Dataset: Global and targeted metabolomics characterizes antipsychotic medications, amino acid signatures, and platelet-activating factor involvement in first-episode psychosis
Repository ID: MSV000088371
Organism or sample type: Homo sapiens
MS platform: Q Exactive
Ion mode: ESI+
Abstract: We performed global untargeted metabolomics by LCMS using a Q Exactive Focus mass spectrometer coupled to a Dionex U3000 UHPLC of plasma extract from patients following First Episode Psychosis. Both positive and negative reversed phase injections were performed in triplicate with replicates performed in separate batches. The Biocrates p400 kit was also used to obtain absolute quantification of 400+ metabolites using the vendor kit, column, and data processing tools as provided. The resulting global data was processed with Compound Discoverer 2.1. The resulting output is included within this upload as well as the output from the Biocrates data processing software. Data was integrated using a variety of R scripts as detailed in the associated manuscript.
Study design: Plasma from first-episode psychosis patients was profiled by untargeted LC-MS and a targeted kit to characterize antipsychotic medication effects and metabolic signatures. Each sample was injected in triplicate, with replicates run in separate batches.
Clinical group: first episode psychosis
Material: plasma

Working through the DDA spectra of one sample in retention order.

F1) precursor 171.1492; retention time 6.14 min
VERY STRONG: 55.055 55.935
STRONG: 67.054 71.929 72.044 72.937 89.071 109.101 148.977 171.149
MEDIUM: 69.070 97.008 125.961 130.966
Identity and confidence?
Likely formula C9H18N2O ([M+H]+, ion C9H19N2O+). Estimated probability 0.91.
Structure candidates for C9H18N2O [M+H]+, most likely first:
3-Cyclohexyl-1,1-dimethylurea, CN(C)C(=O)NC1CCCCC1, p=30%
N,N,4,4,6-pentamethyl-5,6-dihydro-1,3-oxazin-2-amine, CC1CC(C)(C)N=C(N(C)C)O1, p=3%
not listed, p=67%
Annotated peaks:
171.149: precursor
109.101: C8H13+ (CH6N2O lost)
89.071: C3H9N2O+ (C6H10 lost)
72.044: C3H6NO+ (C6H13N lost)
69.070: C5H9+
67.054: C5H7+
55.055: C4H7+

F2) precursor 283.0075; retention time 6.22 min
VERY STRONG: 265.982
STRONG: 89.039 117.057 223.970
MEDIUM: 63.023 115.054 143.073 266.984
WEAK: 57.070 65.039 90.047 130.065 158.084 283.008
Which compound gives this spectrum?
Likely formula C11H11BrN2O2 ([M+H]+, ion C11H12BrN2O2+). Likely class: Indoles and derivatives. Estimated probability 0.99.
Structure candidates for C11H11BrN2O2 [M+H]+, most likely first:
2-amino-3-(6-bromo-1H-indol-3-yl)propanoic acid, NC(Cc1c[nH]c2cc(Br)ccc12)C(=O)O, p=33%
5-Bromo-tryptophan, NC(Cc1c[nH]c2ccc(Br)cc12)C(=O)O, p=22%
not listed, p=45%
Annotated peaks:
283.008: precursor
265.982: C11H9BrNO2+ (NH3 lost)
223.970: C9H7BrNO+ (C2H5NO lost)
143.073: C10H9N+•
130.065: C9H8N+
117.057: C8H7N+•
115.054: C9H7+
89.039: C7H5+
65.039: C5H5+
63.023: C5H3+
57.070: C4H9+

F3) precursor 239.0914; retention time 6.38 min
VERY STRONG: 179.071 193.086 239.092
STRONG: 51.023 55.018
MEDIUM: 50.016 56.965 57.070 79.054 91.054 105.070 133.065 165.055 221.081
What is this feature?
Likely formula C12H14O5 ([M+H]+, ion C12H15O5+). Estimated probability 0.87.
Structure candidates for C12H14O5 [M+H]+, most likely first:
3-carboxy-4-methyl-5-propylene-2-furanpropanoic acid, CC=Cc1oc(CCC(=O)O)c(C(=O)O)c1C, p=25%
3,4-dimethyl-5-carboxyethyl-2-furanacrylic acid, Cc1c(C=CC(=O)O)oc(CCC(=O)O)c1C, p=3%
not listed, p=72%
Annotated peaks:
239.092: precursor
221.081: C12H13O4+ (H2O lost)
193.086: C11H13O3+ (CH2O2 lost)
179.071: C10H11O3+ (C2H4O2 lost)
165.055: C9H9O3+ (C3H6O2 lost)
133.065: C9H9O+
105.070: C8H9+
91.054: C7H7+
79.054: C6H7+
57.070: C4H9+
55.018: C3H3O+
51.023: C4H3+
50.016: C4H2+•

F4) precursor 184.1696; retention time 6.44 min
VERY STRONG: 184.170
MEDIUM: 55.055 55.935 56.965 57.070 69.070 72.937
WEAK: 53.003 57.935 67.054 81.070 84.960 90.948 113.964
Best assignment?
Composition C11H22NO+; not identified further. Estimated probability 0.98.
Annotated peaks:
184.170: precursor
81.070: C6H9+
69.070: C5H9+
67.054: C5H7+
57.070: C4H9+
55.055: C4H7+
53.003: C3HO+

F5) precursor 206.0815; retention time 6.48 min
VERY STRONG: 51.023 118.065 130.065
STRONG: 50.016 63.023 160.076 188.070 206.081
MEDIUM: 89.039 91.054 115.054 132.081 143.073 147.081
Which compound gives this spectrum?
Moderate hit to Indolelactic acid, O=C(O)C(O)Cc1c[nH]c2ccccc12; C11H11NO3 as [M+H]+. The formula is firmer than the structure. (Organoheterocyclic compounds / Indoles and derivatives).
Annotated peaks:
206.081: precursor
188.070: C11H10NO2+ (H2O lost)
160.076: C10H10NO+ (CH2O2 lost)
143.073: C10H9N+•
132.081: C9H10N+ (C2H2O3 lost)
130.065: C9H8N+ (C2H4O3 lost)
118.065: C8H8N+ (C3H4O3 lost)
115.054: C9H7+ (C2H5NO3 lost)
91.054: C7H7+

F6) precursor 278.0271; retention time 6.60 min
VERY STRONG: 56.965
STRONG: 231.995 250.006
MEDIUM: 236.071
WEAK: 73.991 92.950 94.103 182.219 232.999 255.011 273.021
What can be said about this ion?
No confident match or formula.

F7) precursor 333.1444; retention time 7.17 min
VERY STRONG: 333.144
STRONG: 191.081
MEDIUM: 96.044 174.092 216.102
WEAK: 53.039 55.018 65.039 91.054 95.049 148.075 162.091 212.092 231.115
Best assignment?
Composition C17H21N2O5+; not identified further. Estimated probability 0.94.
Structure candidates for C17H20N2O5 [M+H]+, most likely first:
Cc1ccc2c(c1)N1C(=O)OCC1CCN(C(=O)CCC(=O)O)C2, p=14%
not listed, p=86%
Annotated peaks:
333.144: precursor
216.102: C13H14NO2+
212.092: C10H14NO4+
191.081: C10H11N2O2+
174.092: C11H12NO+
162.091: C10H12NO+
148.075: C9H10NO+
96.044: C5H6NO+
95.049: C6H7O+
91.054: C7H7+
65.039: C5H5+
55.018: C3H3O+
53.039: C4H5+

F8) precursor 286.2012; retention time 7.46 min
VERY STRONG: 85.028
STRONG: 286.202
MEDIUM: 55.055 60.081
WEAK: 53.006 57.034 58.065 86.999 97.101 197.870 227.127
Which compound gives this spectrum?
Lipid: CAR 8:1 (C15H27NO4, [M+H]+).
Annotated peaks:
286.202: precursor
227.127: C12H19O4+ (C3H9N lost)
85.028: C4H5O2+
60.081: C3H10N+
55.055: C4H7+

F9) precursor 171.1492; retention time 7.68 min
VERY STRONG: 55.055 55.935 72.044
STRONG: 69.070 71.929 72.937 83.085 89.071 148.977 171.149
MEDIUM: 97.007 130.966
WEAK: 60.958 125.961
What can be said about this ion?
Likely formula C9H18N2O ([M+H]+, ion C9H19N2O+). Estimated probability 0.94.
Structure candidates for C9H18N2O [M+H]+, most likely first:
3-Cyclohexyl-1,1-dimethylurea, CN(C)C(=O)NC1CCCCC1, p=30%
N,N,4,4,6-pentamethyl-5,6-dihydro-1,3-oxazin-2-amine, CC1CC(C)(C)N=C(N(C)C)O1, p=3%
not listed, p=67%
Annotated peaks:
171.149: precursor
89.071: C3H9N2O+ (C6H10 lost)
83.085: C6H11+ (C3H8N2O lost)
72.044: C3H6NO+ (C6H13N lost)
69.070: C5H9+
55.055: C4H7+

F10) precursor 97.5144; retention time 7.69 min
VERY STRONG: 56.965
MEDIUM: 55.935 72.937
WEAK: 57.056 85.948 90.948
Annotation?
No annotation.

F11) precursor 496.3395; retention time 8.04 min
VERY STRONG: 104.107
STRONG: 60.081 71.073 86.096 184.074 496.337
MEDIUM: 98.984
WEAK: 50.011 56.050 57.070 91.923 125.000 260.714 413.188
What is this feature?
Fragments are those of a lysophosphatidylcholine. Mass fits LPC 16:0, C24H50NO7P, as [M+H]+.
Annotated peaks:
496.337: precursor
184.074: C5H15NO4P+
125.000: C2H6O4P+
104.107: C5H14NO+
98.984: H4O4P+
86.096: C5H12N+
60.081: C3H10N+
57.070: C4H9+
56.050: C3H6N+

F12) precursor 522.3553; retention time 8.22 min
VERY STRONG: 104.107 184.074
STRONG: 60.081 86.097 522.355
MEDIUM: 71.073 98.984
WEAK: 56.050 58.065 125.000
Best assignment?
[M+H]+ of LPC 18:1, C26H52NO7P (rule-based lipid annotation).
Annotated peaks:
522.355: precursor
184.074: C5H15NO4P+
125.000: C2H6O4P+
104.107: C5H14NO+
98.984: H4O4P+
86.097: C5H12N+
60.081: C3H10N+
58.065: C3H8N+
56.050: C3H6N+

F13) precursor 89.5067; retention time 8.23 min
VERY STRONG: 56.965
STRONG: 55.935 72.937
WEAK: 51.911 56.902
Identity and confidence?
Unknown.

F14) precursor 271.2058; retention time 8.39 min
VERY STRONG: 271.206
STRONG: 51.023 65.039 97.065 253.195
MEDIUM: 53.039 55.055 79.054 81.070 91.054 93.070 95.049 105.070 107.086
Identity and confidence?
Composition C19H27O+; not identified further. Likely class: Steroids and steroid derivatives. Estimated probability 1.00.
Structure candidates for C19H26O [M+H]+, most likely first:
CC12CCC3C(C=CC4=CCCCC43C)C1CCC2=O, p=26%
not listed, p=74%
Annotated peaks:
271.206: precursor
253.195: C19H25+ (H2O lost)
107.086: C8H11+
105.070: C8H9+
97.065: C6H9O+
95.049: C6H7O+
93.070: C7H9+
91.054: C7H7+
81.070: C6H9+
79.054: C6H7+
65.039: C5H5+
55.055: C4H7+
53.039: C4H5+
51.023: C4H3+

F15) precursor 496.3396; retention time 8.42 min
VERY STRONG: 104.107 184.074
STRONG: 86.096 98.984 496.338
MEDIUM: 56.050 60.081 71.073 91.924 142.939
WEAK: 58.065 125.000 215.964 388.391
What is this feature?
LPC 16:0, C24H50NO7P, [M+H]+; lysophosphatidylcholine by its class-specific fragments.
Annotated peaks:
496.338: precursor
184.074: C5H15NO4P+
104.107: C5H14NO+
98.984: H4O4P+
86.096: C5H12N+
60.081: C3H10N+
56.050: C3H6N+

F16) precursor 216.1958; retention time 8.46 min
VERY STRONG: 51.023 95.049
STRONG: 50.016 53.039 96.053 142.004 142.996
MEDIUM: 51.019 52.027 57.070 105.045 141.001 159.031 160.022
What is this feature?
Composition C12H26NO2+; not identified further. This ion alone may not settle the call. Estimated probability 0.93.
Annotated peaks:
95.049: C6H7O+
57.070: C4H9+
53.039: C4H5+
51.023: C4H3+
50.016: C4H2+•

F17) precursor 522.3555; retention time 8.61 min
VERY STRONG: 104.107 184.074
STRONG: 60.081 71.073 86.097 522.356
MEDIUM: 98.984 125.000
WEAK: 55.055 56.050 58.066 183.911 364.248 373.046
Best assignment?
Level 3: LPC 18:1 | C26H52NO7P | [M+H]+.
Annotated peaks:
522.356: precursor
184.074: C5H15NO4P+
125.000: C2H6O4P+
104.107: C5H14NO+
98.984: H4O4P+
86.097: C5H12N+
60.081: C3H10N+
58.066: C3H8N+
56.050: C3H6N+
55.055: C4H7+

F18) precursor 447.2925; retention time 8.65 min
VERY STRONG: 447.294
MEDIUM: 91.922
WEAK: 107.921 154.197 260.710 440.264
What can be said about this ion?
No confident match or formula.

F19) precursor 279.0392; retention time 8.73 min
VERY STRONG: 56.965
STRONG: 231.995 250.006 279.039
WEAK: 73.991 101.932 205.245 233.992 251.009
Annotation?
No annotation.

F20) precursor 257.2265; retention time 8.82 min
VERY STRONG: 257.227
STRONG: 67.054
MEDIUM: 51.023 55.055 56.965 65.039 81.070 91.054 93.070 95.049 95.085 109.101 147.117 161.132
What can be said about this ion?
Composition C19H29+; not identified further. Likely class: Steroids and steroid derivatives. Estimated probability 1.00.
Structure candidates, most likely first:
Androstane-3,17-diol, CC12CCC3C(CCC4CC(O)CCC43C)C1CCC2O as [M+H-2H2O]+, p=20%
CC12C=CCC1C1CC=C3CCCCC3(C)C1CC2 as [M+H]+, p=12%
Androstenol, CC12C=CCC1C1CCC3CC(O)CCC3(C)C1CC2 as [M+H-H2O]+, p=9%
CC12CCCC=C1CCC1C2CCC2(C)C(O)CCC12 as [M+H-H2O]+, p=6%
CC12CCCC1C1C(O)C=C3CCCCC3(C)C1CC2 as [M+H-H2O]+, p=5%
not listed, p=48%
Annotated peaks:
257.227: precursor
161.132: C12H17+ (C7H12 lost)
147.117: C11H15+
109.101: C8H13+
95.085: C7H11+
93.070: C7H9+
91.054: C7H7+
81.070: C6H9+
67.054: C5H7+
65.039: C5H5+
55.055: C4H7+
51.023: C4H3+

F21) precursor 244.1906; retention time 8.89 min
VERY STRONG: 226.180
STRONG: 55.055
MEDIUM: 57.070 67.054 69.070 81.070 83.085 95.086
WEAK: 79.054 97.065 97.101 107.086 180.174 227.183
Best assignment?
Likely formula C13H25NO3 ([M+H]+, ion C13H26NO3+). Likely class: Fatty Acyls. Estimated probability 0.99.
Annotated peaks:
226.180: C13H24NO2+ (H2O lost)
180.174: C12H22N+ (CH2O2 + H2O lost)
107.086: C8H11+
97.101: C7H13+
97.065: C6H9O+
95.086: C7H11+
83.085: C6H11+
81.070: C6H9+
79.054: C6H7+
69.070: C5H9+
67.054: C5H7+
57.070: C4H9+
55.055: C4H7+

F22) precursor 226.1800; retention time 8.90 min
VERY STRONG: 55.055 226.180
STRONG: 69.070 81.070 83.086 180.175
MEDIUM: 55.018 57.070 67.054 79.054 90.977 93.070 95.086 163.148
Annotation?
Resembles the [M+H-H2O]+ spectrum of FA 13:1;O2 (m/z 227.1642); the precursor differs by +HN -O. That gives C13H24NO2+. Suggests O replaced by NH (such as acid to amide). Treat the relationship as a lead only. Possibly an in-source product of F21.
Annotated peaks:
226.180: precursor
180.175: C12H22N+ (CH2O2 lost)
163.148: C12H19+ (CH5NO2 lost)
95.086: C7H11+
93.070: C7H9+
83.086: C6H11+
81.070: C6H9+
79.054: C6H7+
69.070: C5H9+
67.054: C5H7+
57.070: C4H9+
55.055: C4H7+
55.018: C3H3O+

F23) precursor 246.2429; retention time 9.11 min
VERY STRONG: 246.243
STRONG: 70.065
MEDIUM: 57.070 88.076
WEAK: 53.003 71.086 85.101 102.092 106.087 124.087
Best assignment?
Composition C14H32NO2+; not identified further. Estimated probability 1.00.
Annotated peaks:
246.243: precursor
85.101: C6H13+
71.086: C5H11+
57.070: C4H9+

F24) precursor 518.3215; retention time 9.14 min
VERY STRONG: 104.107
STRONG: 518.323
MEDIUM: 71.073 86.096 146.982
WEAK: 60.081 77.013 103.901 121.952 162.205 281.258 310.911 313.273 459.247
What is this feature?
[M+Na]+ of C24H50NO7P. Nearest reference: LPC 16:0; the fit is partial. (lysophosphatidylcholine).
Annotated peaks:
518.323: precursor
459.247: C21H41NaO7P+ (C3H9N lost)
313.273: C19H37O3+
146.982: C2H5NaO4P+
104.107: C5H14NO+
86.096: C5H12N+
60.081: C3H10N+

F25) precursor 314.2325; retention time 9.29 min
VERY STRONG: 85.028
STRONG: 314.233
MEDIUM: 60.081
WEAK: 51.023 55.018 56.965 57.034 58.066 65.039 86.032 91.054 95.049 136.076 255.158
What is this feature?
acylcarnitine; CAR 10:1; C17H31NO4; [M+H]+.
Annotated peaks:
314.233: precursor
85.028: C4H5O2+
60.081: C3H10N+

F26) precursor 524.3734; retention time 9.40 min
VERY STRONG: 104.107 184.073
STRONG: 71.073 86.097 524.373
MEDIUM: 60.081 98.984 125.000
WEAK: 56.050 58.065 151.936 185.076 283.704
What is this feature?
[M+H]+ of LPC 18:0, C26H54NO7P (rule-based lipid annotation).
Annotated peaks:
524.373: precursor
184.073: C5H15NO4P+
125.000: C2H6O4P+
104.107: C5H14NO+
98.984: H4O4P+
86.097: C5H12N+
60.081: C3H10N+
58.065: C3H8N+
56.050: C3H6N+

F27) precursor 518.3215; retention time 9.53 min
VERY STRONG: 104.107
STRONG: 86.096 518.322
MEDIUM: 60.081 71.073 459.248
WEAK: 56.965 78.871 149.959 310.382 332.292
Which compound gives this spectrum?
Lipid LPC 16:0 (C24H50NO7P, [M+Na]+); chains and positions are not fixed. Estimated probability 0.91.
Annotated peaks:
518.322: precursor
459.248: C21H41NaO7P+ (C3H9N lost)
332.292: C20H39NNaO+
149.959: C2HNO5P+
104.107: C5H14NO+
86.096: C5H12N+
60.081: C3H10N+

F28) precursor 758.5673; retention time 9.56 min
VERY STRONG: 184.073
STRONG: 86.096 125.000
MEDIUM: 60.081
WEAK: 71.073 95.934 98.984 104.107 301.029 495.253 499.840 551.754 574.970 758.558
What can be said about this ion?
PC 34:2, C42H80NO8P, [M+H]+; phosphatidylcholine by its class-specific fragments.
Annotated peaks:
184.073: C5H15NO4P+
125.000: C2H6O4P+
86.096: C5H12N+
60.081: C3H10N+

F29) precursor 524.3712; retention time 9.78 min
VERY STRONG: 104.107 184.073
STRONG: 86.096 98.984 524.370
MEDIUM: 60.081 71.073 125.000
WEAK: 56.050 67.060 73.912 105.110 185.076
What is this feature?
[M+H]+ of LPC 18:0, C26H54NO7P (rule-based lipid annotation).
Annotated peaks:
524.370: precursor
184.073: C5H15NO4P+
125.000: C2H6O4P+
104.107: C5H14NO+
98.984: H4O4P+
86.096: C5H12N+
60.081: C3H10N+
56.050: C3H6N+

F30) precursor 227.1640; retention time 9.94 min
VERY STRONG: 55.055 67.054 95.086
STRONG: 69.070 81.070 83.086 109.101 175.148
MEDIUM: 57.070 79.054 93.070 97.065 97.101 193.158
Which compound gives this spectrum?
Composition C13H23O3+; not identified further. Estimated probability 1.00.
Annotated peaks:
109.101: C8H13+
97.101: C7H13+
97.065: C6H9O+
95.086: C7H11+
93.070: C7H9+
83.086: C6H11+
81.070: C6H9+
79.054: C6H7+
69.070: C5H9+
67.054: C5H7+
57.070: C4H9+
55.055: C4H7+
